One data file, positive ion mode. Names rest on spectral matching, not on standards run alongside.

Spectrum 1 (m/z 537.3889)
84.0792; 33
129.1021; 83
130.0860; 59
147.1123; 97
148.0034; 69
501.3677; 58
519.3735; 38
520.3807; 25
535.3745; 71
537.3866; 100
Ion C30H53N2O6+, likely [M+H]+ of C30H52N2O6; structure open. Class: Steroids and steroid derivatives. (p = 0.98). Retention time: 130 s.
Candidates for C30H52N2O6 [M+H]+, with the chance of each: Lys-bMCA, CC(CCC(=O)NC(CCCCN)C(=O)O)C1CCC2C3C(O)C(O)C4CC(O)CCC4(C)C3CCC12C (in silico), p=0.13; other, p=0.87
Assigned peaks: 129.1021: C6H13N2O+; 130.0860: C6H12NO2+; 147.1123: C6H15N2O2+; 501.3677: C30H49N2O4+ (2 H2O lost); 537.3866: C30H53N2O6+ precursor

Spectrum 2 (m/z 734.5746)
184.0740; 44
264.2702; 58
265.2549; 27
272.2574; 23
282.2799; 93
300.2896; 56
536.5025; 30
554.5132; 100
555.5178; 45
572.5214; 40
C40H79NO10, [M+H]+: HexCer 34:0;O4 or an isomer (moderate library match). Retention time: 427 s.
Assigned peaks: 264.2702: C18H34N+; 265.2549: C18H33O+; 272.2574: C16H34NO2+; 282.2799: C18H36NO+; 300.2896: C18H38NO2+; 536.5025: C34H66NO3+; 554.5132: C34H68NO4+

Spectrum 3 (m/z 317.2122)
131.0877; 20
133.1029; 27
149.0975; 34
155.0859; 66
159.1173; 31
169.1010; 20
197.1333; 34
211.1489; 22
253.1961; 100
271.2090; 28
Ion formula C20H29O3+; adduct and structure open. (p = 0.99). Retention time: 203 s.
Assigned peaks: 133.1029: C10H13+; 149.0975: C10H13O+; 155.0859: C12H11+; 159.1173: C12H15+; 169.1010: C13H13+; 197.1333: C15H17+; 211.1489: C16H19+; 253.1961: C19H25+ (CH2O2 + H2O lost)

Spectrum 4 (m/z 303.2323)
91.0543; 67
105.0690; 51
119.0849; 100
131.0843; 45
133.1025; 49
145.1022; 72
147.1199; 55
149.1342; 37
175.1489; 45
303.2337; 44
Ion formula C20H31O2+; adduct and structure open. (p = 1.00). Retention time: 303 s.
Assigned peaks: 91.0543: C7H7+; 105.0690: C8H9+; 119.0849: C9H11+; 133.1025: C10H13+; 145.1022: C11H13+; 149.1342: C11H17+; 175.1489: C13H19+; 303.2337: C20H31O2+ precursor

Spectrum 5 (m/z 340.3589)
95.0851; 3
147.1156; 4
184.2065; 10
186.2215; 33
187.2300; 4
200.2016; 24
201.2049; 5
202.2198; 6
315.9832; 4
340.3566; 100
Ion C22H46NO+, likely [M]+ of C22H46NO; structure open. (p = 0.91). Retention time: 210 s.
Candidates for C22H46NO [M]+, with the chance of each: CCCCCCCCCC[N+](C)(C)CCCCCCCCC(C)=O (in silico), p=0.21; other, p=0.79
Assigned peaks: 95.0851: C7H11+; 184.2065: C12H26N+; 186.2215: C12H28N+; 200.2016: C12H26NO+; 340.3566: C22H46NO+ precursor

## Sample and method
Organism: Mus musculus
Mass spectrometer: impact
Genotype: ApoE knockout
Material: feces
Data set: ApoE-Knockout Mice Hypoxia Antibiotics
Keywords: Fecal, Mouse, Hypoxia
